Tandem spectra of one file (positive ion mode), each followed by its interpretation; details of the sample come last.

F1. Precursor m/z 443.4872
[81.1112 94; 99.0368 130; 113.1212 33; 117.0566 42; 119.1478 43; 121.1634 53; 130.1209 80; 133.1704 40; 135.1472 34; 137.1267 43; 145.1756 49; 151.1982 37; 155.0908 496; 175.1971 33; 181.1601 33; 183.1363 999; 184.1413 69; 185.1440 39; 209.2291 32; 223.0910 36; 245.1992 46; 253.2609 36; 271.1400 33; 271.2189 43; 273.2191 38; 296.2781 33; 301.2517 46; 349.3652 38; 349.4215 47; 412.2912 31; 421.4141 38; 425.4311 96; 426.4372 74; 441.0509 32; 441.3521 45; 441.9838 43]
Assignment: Unknown. tR 7.4 min.

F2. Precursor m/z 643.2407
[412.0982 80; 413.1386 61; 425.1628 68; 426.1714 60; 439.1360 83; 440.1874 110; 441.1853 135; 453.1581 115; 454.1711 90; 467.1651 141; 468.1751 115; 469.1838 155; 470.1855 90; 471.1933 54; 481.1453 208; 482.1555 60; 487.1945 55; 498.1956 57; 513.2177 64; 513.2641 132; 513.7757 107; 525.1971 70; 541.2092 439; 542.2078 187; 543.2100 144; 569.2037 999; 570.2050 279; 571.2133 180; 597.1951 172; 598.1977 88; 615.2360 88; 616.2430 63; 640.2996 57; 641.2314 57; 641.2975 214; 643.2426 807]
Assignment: Not annotated. tR 7.5 min.

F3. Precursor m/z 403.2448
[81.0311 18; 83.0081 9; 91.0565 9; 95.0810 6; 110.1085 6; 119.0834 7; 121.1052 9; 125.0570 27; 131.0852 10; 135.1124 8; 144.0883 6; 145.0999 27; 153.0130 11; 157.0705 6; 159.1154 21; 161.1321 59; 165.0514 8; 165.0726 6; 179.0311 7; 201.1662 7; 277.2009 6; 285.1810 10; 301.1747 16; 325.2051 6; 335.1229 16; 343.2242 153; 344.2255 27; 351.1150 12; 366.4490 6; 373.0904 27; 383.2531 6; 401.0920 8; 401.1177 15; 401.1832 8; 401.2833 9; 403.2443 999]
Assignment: Ion C22H36NaO5+, likely [M+Na]+ of C22H36O5; structure open. Likely class: Prenol lipids. tR 7.6 min.
Fragment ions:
- 81.0311 C3H6NaO+
- 125.0570 C5H10NaO2+
- 131.0852 C10H11+
- 145.0999 C11H13+
- 159.1154 C12H15+
- 161.1321 C12H17+
- 165.0514 C7H10NaO3+
- 179.0311 C7H8NaO4+
- 285.1810 C17H26NaO2+ (C5H10O3 lost)
- 301.1747 C17H26NaO3+ (C5H10O2 lost)
- 403.2443 C22H36NaO5+ precursor

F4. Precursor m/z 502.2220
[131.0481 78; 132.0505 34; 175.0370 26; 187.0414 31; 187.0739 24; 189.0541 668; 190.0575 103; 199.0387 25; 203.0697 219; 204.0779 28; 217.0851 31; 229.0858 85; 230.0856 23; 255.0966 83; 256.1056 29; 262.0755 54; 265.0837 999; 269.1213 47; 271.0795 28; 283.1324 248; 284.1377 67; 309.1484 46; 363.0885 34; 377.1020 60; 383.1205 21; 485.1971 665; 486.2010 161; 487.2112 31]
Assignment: Ion C30H32NO6+, likely [M+NH4]+ of C30H28O6; structure open. Likely class: Coumarins and derivatives. tR 7.8 min.
Fragment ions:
- 131.0481 C9H7O+
- 189.0541 C11H9O3+
- 203.0697 C12H11O3+
- 229.0858 C14H13O3+
- 265.0837 C17H13O3+
- 283.1324 C18H19O3+
- 309.1484 C20H21O3+ (C10H11NO3 lost)
- 377.1020 C22H17O6+ (C8H15N lost)

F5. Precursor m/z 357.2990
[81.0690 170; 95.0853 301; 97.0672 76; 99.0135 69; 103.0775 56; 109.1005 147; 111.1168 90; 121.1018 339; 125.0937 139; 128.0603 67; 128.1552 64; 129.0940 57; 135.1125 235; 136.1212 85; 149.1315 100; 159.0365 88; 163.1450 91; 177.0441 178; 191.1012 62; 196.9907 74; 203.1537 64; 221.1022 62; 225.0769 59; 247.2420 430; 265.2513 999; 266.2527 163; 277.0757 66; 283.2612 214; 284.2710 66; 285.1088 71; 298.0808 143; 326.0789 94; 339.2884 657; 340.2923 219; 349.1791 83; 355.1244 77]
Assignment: Ion C21H41O4+, likely [M+H]+ of C21H40O4; structure open. Likely class: Glycerolipids. tR 7.9 min.
Fragment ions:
- 81.0690 C6H9+
- 95.0853 C7H11+
- 109.1005 C8H13+
- 111.1168 C8H15+
- 149.1315 C11H17+
- 247.2420 C18H31+ (C3H10O4 lost)
- 265.2513 C18H33O+ (C3H8O3 lost)
- 283.2612 C18H35O2+ (C3H6O2 lost)
- 339.2884 C21H39O3+ (H2O lost)

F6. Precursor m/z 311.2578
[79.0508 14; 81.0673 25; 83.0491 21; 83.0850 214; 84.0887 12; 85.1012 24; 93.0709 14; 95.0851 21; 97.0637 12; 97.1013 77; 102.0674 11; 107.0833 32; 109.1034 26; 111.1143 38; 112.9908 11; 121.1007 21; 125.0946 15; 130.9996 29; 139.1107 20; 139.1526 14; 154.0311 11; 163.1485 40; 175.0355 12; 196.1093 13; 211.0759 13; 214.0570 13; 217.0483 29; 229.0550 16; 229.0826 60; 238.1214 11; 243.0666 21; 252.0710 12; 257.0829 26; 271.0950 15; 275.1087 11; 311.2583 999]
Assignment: Ion formula C19H35O3+; adduct and structure open. tR 8.2 min.
Fragment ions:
- 83.0491 C5H7O+
- 83.0850 C6H11+
- 85.1012 C6H13+
- 95.0851 C7H11+
- 97.0637 C6H9O+
- 97.1013 C7H13+
- 121.1007 C9H13+ (C10H22O3 lost)
- 125.0946 C8H13O+ (C11H22O2 lost)
- 139.1107 C9H15O+ (C10H20O2 lost)
- 311.2583 C19H35O3+ precursor

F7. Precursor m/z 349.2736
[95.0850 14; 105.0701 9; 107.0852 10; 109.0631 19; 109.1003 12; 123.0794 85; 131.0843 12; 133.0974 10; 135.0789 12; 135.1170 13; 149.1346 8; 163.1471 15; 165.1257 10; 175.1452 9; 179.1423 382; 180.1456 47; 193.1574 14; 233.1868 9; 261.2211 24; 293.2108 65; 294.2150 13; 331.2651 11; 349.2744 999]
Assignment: Ion formula C22H37O3+; adduct and structure open. tR 8.2 min.
Fragment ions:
- 123.0794 C8H11O+
- 179.1423 C12H19O+ (C10H18O2 lost)
- 261.2211 C18H29O+ (C4H8O2 lost)
- 293.2108 C18H29O3+ (C4H8 lost)
- 349.2744 C22H37O3+ precursor

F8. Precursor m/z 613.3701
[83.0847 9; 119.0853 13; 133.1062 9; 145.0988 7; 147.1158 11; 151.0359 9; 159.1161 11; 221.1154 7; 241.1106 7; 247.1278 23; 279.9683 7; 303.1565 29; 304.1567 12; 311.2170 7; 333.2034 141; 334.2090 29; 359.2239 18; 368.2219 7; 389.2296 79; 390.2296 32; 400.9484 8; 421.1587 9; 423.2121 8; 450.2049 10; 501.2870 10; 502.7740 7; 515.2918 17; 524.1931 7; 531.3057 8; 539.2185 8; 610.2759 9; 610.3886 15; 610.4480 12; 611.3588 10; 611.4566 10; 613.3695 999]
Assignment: Ion formula C34H54NaO8+; adduct and structure open. tR 8.3 min.
Fragment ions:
- 83.0847 C6H11+
- 119.0853 C9H11+
- 147.1158 C11H15+
- 151.0359 C6H8NaO3+
- 159.1161 C12H15+
- 221.1154 C13H17O3+
- 311.2170 C16H32NaO4+
- 423.2121 C24H32NaO5+ (C10H22O3 lost)
- 613.3695 C34H54NaO8+ precursor

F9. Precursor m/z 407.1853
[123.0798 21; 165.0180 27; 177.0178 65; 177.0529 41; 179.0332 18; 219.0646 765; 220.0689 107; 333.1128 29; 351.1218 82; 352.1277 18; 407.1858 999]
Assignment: Ion C25H27O5+, likely [M+H]+ of C25H26O5; structure open. tR 8.5 min.
Chance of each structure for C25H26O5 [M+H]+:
- CC(C)=CCc1cccc(C2CC(=O)c3c(O)cc4c(c3O2)C=CC(C)(C)O4)c1O (8%)
- CC(C)=CCc1cc(C2CC(=O)c3c(O)cc4c(c3O2)C=CC(C)(C)O4)ccc1O (5%)
- something else (87%)
Fragment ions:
- 177.0178 C9H5O4+
- 177.0529 C10H9O3+
- 219.0646 C12H11O4+ (C13H16O lost)
- 351.1218 C21H19O5+ (C4H8 lost)
- 407.1858 C25H27O5+ precursor

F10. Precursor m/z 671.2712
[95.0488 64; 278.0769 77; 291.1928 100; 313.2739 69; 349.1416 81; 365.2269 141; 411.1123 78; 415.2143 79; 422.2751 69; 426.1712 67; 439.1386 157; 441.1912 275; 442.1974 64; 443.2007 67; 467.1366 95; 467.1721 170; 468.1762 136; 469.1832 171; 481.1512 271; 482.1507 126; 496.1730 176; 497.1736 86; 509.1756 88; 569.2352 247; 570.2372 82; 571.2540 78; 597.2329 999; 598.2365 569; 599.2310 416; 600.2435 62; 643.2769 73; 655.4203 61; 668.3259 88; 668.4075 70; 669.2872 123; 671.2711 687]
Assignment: Unassigned. tR 8.7 min.

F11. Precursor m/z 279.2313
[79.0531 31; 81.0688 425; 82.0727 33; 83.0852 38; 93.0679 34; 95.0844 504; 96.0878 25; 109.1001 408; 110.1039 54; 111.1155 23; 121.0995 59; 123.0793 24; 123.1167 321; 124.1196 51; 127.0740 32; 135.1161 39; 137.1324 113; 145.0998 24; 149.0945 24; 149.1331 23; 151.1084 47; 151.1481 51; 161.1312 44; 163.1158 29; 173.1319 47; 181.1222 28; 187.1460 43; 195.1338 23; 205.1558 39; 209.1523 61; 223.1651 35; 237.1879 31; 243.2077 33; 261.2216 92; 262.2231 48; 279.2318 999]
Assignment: Ion formula C18H31O2+; adduct and structure open. tR 8.9 min.
Fragment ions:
- 79.0531 C6H7+
- 81.0688 C6H9+ (C12H22O2 lost)
- 83.0852 C6H11+ (C12H20O2 lost)
- 95.0844 C7H11+ (C11H20O2 lost)
- 109.1001 C8H13+ (C10H18O2 lost)
- 111.1155 C8H15+ (C10H16O2 lost)
- 123.0793 C8H11O+ (C10H20O lost)
- 123.1167 C9H15+ (C9H16O2 lost)
- 127.0740 C7H11O2+ (C11H20 lost)
- 135.1161 C10H15+ (C8H16O2 lost)
- 137.1324 C10H17+ (C8H14O2 lost)
- 145.0998 C11H13+ (C7H18O2 lost)
- 149.0945 C10H13O+ (C8H18O lost)
- 151.1481 C11H19+ (C7H12O2 lost)
- 161.1312 C12H17+ (C6H14O2 lost)
- 181.1222 C11H17O2+ (C7H14 lost)
- 209.1523 C13H21O2+ (C5H10 lost)
- 279.2318 C18H31O2+ precursor

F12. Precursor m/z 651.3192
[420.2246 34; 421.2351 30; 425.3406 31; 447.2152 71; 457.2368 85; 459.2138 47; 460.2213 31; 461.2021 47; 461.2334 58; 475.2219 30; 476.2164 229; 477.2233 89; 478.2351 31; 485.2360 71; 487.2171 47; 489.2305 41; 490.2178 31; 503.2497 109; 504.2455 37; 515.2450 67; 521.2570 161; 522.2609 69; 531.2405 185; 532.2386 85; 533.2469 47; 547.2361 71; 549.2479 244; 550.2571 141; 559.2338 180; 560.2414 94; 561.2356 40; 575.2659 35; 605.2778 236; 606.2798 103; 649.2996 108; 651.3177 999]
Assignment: Ion C38H43N4O6+, likely [M+H]+ of C38H42N4O6; structure open. Likely class: Tetrapyrroles and derivatives. tR 10.5 min.
Fragment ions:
- 420.2246 C25H30N3O3+
- 460.2213 C27H30N3O4+ (C11H13NO2 lost)
- 475.2219 C28H31N2O5+ (C10H12N2O lost)
- 476.2164 C27H30N3O5+ (C11H13NO lost)
- 478.2351 C32H32NO3+ (C6H11N3O3 lost)
- 485.2360 C25H33N4O6+ (C13H10 lost)
- 487.2171 C36H27N2+ (C2H16N2O6 lost)
- 489.2305 C36H29N2+ (C2H14N2O6 lost)
- 503.2497 C30H35N2O5+ (C8H8N2O lost)
- 504.2455 C29H34N3O5+ (C9H9NO lost)
- 515.2450 C35H33NO3+•
- 521.2570 C37H33N2O+ (CH10N2O5 lost)
- 531.2405 C35H33NO4+•
- 532.2386 C37H30N3O+ (CH13NO5 lost)
- 549.2479 C33H33N4O4+ (C5H10O2 lost)
- 550.2571 C35H36NO5+ (C3H7N3O lost)
- 559.2338 C36H33NO5+•
- 560.2414 C36H34NO5+ (C2H9N3O lost)
- 575.2659 C37H37NO5+•
- 651.3177 C38H43N4O6+ precursor

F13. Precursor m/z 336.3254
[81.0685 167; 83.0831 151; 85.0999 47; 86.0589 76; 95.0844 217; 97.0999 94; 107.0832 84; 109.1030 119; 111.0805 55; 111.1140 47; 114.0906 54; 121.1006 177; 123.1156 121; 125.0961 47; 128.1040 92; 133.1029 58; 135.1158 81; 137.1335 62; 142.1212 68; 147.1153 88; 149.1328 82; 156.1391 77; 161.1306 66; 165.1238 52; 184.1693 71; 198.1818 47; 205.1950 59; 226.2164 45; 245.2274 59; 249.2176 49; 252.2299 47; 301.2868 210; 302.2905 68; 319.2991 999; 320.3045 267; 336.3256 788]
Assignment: Ion formula C22H42NO+; adduct and structure open. tR 10.6 min.
Fragment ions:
- 85.0999 C6H13+
- 86.0589 C4H8NO+
- 95.0844 C7H11+
- 97.0999 C7H13+
- 111.0805 C7H11O+
- 114.0906 C6H12NO+
- 121.1006 C9H13+
- 123.1156 C9H15+
- 125.0961 C8H13O+
- 135.1158 C10H15+
- 142.1212 C8H16NO+ (C14H26 lost)
- 147.1153 C11H15+ (C11H27NO lost)
- 149.1328 C11H17+ (C11H25NO lost)
- 184.1693 C11H22NO+ (C11H20 lost)
- 205.1950 C15H25+ (C7H17NO lost)
- 226.2164 C14H28NO+ (C8H14 lost)
- 252.2299 C16H30NO+ (C6H12 lost)
- 301.2868 C22H37+ (H2O + NH3 lost)
- 319.2991 C22H39O+ (NH3 lost)
- 336.3256 C22H42NO+ precursor

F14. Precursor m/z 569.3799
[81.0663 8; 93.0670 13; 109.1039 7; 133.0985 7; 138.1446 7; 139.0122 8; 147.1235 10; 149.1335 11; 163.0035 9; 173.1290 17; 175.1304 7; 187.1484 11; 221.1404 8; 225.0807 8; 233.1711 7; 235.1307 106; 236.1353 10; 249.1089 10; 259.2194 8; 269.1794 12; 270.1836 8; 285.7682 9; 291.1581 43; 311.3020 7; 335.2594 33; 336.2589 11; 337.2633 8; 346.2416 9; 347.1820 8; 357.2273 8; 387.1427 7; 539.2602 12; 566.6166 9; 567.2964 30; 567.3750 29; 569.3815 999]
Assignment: Ion formula C33H54NaO6+; adduct and structure open. This ion alone may not settle the call. tR 10.7 min.
Fragment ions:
- 249.1089 C12H18NaO4+
- 291.1581 C17H23O4+
- 357.2273 C19H33O6+
- 569.3815 C33H54NaO6+ precursor

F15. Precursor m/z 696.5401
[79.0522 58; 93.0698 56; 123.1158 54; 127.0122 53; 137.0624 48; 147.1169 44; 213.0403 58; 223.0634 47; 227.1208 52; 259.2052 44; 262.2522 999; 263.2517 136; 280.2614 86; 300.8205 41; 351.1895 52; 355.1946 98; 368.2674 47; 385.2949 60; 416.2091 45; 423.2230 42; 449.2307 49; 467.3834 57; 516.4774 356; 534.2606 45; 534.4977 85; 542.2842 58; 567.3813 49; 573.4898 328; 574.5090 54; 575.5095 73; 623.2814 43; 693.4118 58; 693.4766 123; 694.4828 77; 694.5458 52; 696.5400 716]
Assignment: Ion formula C40H74NO8+; adduct and structure open. Likely class: Sphingolipids. tR 11.6 min.
Fragment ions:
- 93.0698 C7H9+
- 123.1158 C9H15+
- 147.1169 C11H15+
- 259.2052 C18H27O+
- 262.2522 C18H32N+
- 280.2614 C18H34NO+
- 385.2949 C22H41O5+
- 516.4774 C34H62NO2+ (C6H12O6 lost)
- 696.5400 C40H74NO8+ precursor

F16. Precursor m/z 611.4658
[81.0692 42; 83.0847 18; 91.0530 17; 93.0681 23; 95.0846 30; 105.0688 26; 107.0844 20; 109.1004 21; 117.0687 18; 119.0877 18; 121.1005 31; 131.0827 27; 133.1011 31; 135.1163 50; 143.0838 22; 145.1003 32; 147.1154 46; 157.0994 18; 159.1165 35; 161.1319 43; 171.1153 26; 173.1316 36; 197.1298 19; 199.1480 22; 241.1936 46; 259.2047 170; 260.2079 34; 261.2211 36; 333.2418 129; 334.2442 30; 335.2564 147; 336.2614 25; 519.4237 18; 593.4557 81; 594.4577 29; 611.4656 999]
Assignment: Ion formula C39H63O5+; adduct and structure open. tR 11.6 min.
Fragment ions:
- 81.0692 C6H9+
- 83.0847 C6H11+
- 91.0530 C7H7+
- 95.0846 C7H11+
- 105.0688 C8H9+
- 107.0844 C8H11+
- 109.1004 C8H13+
- 117.0687 C9H9+
- 121.1005 C9H13+
- 133.1011 C10H13+
- 135.1163 C10H15+
- 145.1003 C11H13+
- 147.1154 C11H15+
- 159.1165 C12H15+
- 161.1319 C12H17+
- 171.1153 C13H15+
- 173.1316 C13H17+
- 199.1480 C15H19+
- 241.1936 C18H25+
- 259.2047 C18H27O+
- 261.2211 C18H29O+
- 333.2418 C21H33O3+
- 335.2564 C21H35O3+
- 593.4557 C39H61O4+ (H2O lost)
- 611.4656 C39H63O5+ precursor

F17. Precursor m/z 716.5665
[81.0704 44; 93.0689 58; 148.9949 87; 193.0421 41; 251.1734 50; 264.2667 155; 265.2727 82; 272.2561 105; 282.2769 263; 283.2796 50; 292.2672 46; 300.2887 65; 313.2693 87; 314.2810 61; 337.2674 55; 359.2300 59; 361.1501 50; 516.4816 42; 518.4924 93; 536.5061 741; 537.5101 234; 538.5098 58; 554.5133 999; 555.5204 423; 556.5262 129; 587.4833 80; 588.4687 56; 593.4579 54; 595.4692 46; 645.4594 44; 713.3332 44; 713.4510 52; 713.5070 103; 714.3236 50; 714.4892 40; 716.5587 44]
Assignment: [M+H-H2O]+ of HexCer 34:0;O4, C40H79NO10. tR 11.8 min.
Fragment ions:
- 81.0704 C6H9+
- 93.0689 C7H9+
- 264.2667 C18H34N+
- 272.2561 C16H34NO2+
- 282.2769 C18H36NO+
- 300.2887 C18H38NO2+
- 518.4924 C34H64NO2+ (C6H14O7 lost)
- 554.5133 C34H68NO4+ (C6H10O5 lost)
- 587.4833 C34H67O7+ (C6H11NO2 lost)
- 593.4579 C32H65O9+ (C8H13N lost)
- 716.5587 C40H78NO9+ precursor

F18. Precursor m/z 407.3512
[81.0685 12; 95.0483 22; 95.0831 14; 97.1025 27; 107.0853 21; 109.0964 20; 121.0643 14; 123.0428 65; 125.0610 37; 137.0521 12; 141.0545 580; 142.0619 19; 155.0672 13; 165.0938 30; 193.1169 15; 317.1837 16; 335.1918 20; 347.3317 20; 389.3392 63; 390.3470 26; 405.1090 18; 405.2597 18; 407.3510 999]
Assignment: Ion formula C26H47O3+; adduct and structure open. tR 11.9 min.
Fragment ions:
- 123.0428 C7H7O2+
- 141.0545 C7H9O3+
- 389.3392 C26H45O2+ (H2O lost)
- 407.3510 C26H47O3+ precursor

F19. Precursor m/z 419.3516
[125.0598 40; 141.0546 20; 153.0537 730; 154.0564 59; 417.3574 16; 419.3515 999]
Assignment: Ion C27H47O3+, likely [M+H]+ of C27H46O3; structure open. tR 12.2 min.
Chance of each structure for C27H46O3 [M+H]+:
- CCCCCCCCCCCCCCCCCCCCC1=CC(=O)C=C(OC)C1=O (in silico) (8%)
- COc1c(O)cc(O)cc1CCC(C)CCCC(C)CCCC(C)CCC=C(C)C (4%)
- something else (88%)
Fragment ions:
- 125.0598 C7H9O2+
- 153.0537 C8H9O3+
- 419.3515 C27H47O3+ precursor

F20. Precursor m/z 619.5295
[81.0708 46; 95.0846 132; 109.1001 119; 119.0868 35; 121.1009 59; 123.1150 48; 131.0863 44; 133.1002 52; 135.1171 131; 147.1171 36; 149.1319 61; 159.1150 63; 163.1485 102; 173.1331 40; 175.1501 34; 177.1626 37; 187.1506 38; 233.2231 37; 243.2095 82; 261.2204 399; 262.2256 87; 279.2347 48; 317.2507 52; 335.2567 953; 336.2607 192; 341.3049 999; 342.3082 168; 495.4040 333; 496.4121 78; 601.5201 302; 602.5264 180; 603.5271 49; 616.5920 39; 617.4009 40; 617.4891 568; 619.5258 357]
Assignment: Ion C39H71O5+, likely [M+H]+ of C39H70O5; structure open. Likely class: Glycerolipids. tR 12.7 min.
Fragment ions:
- 95.0846 C7H11+
- 109.1001 C8H13+
- 121.1009 C9H13+
- 133.1002 C10H13+
- 135.1171 C10H15+
- 149.1319 C11H17+
- 243.2095 C18H27+
- 261.2204 C18H29O+
- 335.2567 C21H35O3+
- 341.3049 C21H41O3+
- 495.4040 C30H55O5+ (C9H16 lost)
- 602.5264 C39H70O4+•
- 619.5258 C39H71O5+ precursor

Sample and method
Species: Citrus sinensis
Mass spectrometer: maXis 4G
Preparation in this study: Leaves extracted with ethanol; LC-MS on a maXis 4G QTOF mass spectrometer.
Sample metadata: material: leaf; method: maXis 4G LC-MS; extract: ethanol
Data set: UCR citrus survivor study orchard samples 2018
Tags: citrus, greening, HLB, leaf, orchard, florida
